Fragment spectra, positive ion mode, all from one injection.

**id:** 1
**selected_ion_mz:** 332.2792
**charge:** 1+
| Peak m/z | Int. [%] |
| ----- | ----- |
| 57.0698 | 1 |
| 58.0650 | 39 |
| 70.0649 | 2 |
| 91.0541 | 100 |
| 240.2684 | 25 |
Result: The ion is C18H38NO4+. Class: Fatty Acyls. Estimated probability 0.99. tR 0.8 min. Collision energy 50.

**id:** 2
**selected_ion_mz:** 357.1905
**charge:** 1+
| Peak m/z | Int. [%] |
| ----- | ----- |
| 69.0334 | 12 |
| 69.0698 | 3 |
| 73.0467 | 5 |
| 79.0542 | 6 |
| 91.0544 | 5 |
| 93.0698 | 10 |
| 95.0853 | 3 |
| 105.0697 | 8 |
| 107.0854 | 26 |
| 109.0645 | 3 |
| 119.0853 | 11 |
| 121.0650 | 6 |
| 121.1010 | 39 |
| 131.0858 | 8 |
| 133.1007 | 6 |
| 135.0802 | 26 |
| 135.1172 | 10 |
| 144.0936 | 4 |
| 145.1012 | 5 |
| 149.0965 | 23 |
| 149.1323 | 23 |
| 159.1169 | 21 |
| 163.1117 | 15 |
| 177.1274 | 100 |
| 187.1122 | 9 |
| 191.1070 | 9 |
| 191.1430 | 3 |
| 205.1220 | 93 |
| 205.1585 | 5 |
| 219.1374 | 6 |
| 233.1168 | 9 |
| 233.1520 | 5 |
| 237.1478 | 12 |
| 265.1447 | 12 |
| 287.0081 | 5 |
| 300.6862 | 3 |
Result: C18H29O7+; most likely C18H28O7 as [M+H]+. No structure assigned. Estimated probability 0.94. tR 0.7 min. Collision energy 50.

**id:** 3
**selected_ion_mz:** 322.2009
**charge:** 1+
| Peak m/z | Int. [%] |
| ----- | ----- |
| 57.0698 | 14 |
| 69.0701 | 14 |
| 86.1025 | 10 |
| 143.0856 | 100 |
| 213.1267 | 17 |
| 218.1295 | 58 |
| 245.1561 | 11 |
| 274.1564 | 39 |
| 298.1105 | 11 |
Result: C18H28NO4+; most likely C18H24O4 as [M+NH4]+. No structure assigned. Estimated probability 0.90. tR 0.7 min. Collision energy 50.

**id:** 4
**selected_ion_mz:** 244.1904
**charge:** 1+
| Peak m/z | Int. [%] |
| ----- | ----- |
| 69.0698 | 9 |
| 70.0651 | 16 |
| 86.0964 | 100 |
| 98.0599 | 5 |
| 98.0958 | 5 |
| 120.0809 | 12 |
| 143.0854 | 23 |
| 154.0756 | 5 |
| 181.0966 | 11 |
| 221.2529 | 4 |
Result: C13H26NO3+; most likely C13H25NO3 as [M+H]+. No structure assigned. Estimated probability 0.91. tR 0.8 min. Collision energy 50.

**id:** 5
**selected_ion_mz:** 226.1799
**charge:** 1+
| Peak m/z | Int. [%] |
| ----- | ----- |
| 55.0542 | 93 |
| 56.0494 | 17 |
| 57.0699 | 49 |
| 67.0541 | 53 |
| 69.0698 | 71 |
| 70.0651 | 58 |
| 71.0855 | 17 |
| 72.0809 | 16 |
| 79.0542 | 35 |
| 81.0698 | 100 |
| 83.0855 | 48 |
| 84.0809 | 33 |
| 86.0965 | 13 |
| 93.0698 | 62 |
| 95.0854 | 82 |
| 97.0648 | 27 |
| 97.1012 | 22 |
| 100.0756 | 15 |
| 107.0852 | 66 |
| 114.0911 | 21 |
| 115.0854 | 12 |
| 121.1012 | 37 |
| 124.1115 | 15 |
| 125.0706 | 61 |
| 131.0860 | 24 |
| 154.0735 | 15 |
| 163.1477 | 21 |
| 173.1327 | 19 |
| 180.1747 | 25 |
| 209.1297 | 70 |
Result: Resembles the [M+H-H2O]+ spectrum of FA 13:1;O2 (m/z 227.1642); the precursor differs by +HN -O. That gives C13H24NO2+. The scaffold is a hypothesis. tR 0.8 min. Collision energy 50.

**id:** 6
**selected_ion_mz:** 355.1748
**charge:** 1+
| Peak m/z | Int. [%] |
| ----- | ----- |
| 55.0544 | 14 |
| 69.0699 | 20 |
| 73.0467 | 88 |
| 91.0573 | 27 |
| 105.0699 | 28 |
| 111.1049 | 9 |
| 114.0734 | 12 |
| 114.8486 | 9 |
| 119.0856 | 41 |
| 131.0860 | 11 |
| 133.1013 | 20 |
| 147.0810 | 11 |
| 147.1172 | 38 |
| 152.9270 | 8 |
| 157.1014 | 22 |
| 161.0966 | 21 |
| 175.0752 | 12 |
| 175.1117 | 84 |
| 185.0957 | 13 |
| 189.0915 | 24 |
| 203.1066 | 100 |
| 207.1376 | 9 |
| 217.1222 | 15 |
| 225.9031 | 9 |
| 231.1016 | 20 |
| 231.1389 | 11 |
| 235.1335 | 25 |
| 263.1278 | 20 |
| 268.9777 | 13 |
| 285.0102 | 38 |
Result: C18H27O7+; most likely C18H26O7 as [M+H]+. No structure assigned. Estimated probability 0.96. tR 0.7 min. Collision energy 50.

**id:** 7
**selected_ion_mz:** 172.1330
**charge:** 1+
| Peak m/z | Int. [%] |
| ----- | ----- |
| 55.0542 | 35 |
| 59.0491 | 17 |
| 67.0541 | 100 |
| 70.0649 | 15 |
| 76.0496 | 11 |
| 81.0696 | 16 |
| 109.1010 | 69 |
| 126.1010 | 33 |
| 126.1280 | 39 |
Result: C9H18NO2+; most likely C9H17NO2 as [M+H]+. No structure assigned. Estimated probability 0.83. tR 0.8 min. Collision energy 50.

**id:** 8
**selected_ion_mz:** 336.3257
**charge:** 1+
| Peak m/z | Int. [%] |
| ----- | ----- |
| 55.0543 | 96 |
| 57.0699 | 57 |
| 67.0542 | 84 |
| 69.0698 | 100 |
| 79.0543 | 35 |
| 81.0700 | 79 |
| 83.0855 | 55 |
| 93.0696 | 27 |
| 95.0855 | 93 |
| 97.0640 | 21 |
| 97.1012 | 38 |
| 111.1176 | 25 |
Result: The ion is C22H42NO+. Estimated probability 0.99. tR 0.8 min. Collision energy 50.

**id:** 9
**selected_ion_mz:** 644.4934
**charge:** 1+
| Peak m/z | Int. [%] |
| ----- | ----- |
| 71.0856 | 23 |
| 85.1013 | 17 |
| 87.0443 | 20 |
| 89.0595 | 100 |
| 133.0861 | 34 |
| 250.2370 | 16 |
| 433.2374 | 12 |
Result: C32H70NO11+; most likely C32H66O11 as [M+NH4]+. No structure assigned. Class: Organooxygen compounds. Estimated probability 0.93. tR 0.8 min. Collision energy 50.
Possible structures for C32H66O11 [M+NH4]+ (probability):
CCCCCCCCCCCCOCCOCCOCCOCCOCCOCCOCCOCCOCCOCCO (0.53)
not listed (0.47)

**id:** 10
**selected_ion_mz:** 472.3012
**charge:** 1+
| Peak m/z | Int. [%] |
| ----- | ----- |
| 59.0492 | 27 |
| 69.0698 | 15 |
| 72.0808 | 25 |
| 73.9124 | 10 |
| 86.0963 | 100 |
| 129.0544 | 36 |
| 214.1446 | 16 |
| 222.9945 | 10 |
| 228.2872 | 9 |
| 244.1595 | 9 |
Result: The ion is C23H42N3O7+. Class: Carboxylic acids and derivatives. Another ion of the same compound would help confirm this. Estimated probability 0.95. tR 0.8 min. Collision energy 50.

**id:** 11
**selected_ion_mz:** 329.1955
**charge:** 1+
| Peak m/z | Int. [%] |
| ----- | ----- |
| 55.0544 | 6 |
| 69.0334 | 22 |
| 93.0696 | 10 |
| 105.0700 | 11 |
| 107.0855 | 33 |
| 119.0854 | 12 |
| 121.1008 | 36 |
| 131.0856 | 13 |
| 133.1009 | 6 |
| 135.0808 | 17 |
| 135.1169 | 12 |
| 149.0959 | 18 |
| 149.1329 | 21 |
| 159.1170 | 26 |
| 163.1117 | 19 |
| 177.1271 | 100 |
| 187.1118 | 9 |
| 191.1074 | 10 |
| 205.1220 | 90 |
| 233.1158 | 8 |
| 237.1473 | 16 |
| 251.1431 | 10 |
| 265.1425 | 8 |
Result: C17H29O6+; most likely C17H28O6 as [M+H]+. No structure assigned. Estimated probability 0.94. tR 0.7 min. Collision energy 50.

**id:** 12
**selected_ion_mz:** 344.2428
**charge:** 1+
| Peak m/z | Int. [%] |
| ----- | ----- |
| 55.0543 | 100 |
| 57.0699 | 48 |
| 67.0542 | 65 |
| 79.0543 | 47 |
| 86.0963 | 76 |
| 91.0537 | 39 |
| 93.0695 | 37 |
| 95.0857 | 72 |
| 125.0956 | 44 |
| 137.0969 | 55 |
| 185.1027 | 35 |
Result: Tentative composition C18H34NO5+. Estimated probability 0.90. tR 0.8 min. Collision energy 50.
Possible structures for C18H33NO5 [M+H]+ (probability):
10-hydroxy-9-nitrooctadec-12-enoic acid, CCCCCC=CCC(O)C(CCCCCCCC(=O)O)[N+](=O)[O-] (0.15)
not listed (0.85)

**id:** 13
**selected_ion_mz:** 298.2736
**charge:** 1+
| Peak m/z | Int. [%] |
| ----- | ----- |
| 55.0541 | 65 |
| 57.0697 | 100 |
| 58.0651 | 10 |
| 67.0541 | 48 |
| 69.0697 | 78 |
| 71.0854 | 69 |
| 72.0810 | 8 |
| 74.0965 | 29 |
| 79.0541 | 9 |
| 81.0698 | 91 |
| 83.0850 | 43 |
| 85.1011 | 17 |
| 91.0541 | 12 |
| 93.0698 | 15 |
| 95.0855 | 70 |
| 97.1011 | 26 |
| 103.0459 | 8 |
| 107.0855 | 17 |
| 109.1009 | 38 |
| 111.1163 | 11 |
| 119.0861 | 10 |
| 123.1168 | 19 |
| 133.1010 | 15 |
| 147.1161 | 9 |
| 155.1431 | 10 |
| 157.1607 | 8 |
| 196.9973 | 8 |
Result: The ion is C18H36NO2+. Estimated probability 1.00. tR 0.8 min. Collision energy 50.

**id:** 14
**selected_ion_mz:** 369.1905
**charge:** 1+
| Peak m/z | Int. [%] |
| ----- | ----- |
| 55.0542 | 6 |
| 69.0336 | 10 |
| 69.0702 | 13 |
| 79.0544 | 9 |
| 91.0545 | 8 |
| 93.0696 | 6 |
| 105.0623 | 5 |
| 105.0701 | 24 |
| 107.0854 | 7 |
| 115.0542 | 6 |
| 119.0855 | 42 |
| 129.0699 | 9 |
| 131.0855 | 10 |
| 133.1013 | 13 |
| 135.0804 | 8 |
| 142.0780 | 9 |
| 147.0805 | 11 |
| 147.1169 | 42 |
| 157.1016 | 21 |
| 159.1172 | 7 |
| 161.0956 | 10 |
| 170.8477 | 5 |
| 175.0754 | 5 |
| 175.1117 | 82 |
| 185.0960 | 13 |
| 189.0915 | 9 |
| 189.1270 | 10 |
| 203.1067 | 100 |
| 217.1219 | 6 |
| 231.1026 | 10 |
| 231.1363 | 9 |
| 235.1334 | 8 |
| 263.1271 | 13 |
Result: C19H29O7+; most likely C19H28O7 as [M+H]+. No structure assigned. Estimated probability 0.93. tR 0.7 min. Collision energy 50.

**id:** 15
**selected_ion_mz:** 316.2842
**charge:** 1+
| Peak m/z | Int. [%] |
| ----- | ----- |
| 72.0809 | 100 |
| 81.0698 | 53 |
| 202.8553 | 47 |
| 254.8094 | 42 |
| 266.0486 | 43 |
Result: The ion is C18H38NO3+. Estimated probability 0.97. tR 0.8 min. Collision energy 50.

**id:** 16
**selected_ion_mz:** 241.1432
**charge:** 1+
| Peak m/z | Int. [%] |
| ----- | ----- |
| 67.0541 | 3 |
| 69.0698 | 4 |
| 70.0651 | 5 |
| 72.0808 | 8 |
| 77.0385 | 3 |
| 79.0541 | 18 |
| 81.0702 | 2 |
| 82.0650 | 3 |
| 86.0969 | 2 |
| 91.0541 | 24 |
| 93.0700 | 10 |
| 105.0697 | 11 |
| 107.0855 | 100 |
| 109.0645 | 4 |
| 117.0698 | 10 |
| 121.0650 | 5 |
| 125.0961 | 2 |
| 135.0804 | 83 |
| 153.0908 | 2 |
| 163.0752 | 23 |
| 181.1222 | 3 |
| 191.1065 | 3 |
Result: C13H21O4+; most likely C13H20O4 as [M+H]+. No structure assigned. Estimated probability 0.97. tR 0.7 min. Collision energy 50.
Possible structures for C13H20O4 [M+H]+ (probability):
CCOC(=O)C(C)=CC1C(C(=O)OC)C1(C)C (0.12)
1-O-ethyl 9-O-methyl (2E,7E)-2-methylnona-2,7-dienedioate, CCOC(=O)C(C)=CCCCC=CC(=O)OC (0.06)
CCOC(=O)C1C(C=C(C)C(=O)OC)C1(C)C (0.05)
CCOC(=O)C(C)=CC=CCC(C)C(=O)OC (0.04)
not listed (0.73)

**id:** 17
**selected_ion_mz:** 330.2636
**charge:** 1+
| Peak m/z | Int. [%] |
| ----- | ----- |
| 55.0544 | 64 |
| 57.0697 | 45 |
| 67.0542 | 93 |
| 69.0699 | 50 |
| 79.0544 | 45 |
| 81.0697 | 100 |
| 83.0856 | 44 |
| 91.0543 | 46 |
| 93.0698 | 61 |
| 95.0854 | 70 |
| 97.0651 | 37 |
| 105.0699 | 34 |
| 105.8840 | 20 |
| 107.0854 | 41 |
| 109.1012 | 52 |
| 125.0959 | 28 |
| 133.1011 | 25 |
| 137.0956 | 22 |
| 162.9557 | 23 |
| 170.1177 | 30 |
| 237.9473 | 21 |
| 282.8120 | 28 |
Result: The ion is C18H36NO4+. Estimated probability 1.00. tR 0.8 min. Collision energy 50.

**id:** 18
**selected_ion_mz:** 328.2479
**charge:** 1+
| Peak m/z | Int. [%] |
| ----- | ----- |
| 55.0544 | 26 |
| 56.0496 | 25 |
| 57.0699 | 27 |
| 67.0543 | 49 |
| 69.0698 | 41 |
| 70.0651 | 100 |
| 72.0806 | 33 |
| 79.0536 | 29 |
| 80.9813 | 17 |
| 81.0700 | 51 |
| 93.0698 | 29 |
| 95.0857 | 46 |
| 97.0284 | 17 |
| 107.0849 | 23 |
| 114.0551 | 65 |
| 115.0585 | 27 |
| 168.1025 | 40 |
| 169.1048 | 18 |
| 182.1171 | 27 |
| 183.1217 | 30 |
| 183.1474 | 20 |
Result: The ion is C18H34NO4+. Estimated probability 1.00. tR 0.8 min. Collision energy 50.
Possible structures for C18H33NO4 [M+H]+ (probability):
10-nitrooleic acid, CCCCCCCCC(=CCCCCCCCC(=O)O)[N+](=O)[O-] (0.28)
9-nitrooctadecenoic acid, CCCCCCCCC=C(CCCCCCCC(=O)O)[N+](=O)[O-] (0.07)
not listed (0.65)

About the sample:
Source: Escherichia coli
MS platform: Thermo Orbitrap Exploris 240
Material: culture supernatant
Strain: clinical isolate
Time: 2 h
Dose: 4x MIC
Project: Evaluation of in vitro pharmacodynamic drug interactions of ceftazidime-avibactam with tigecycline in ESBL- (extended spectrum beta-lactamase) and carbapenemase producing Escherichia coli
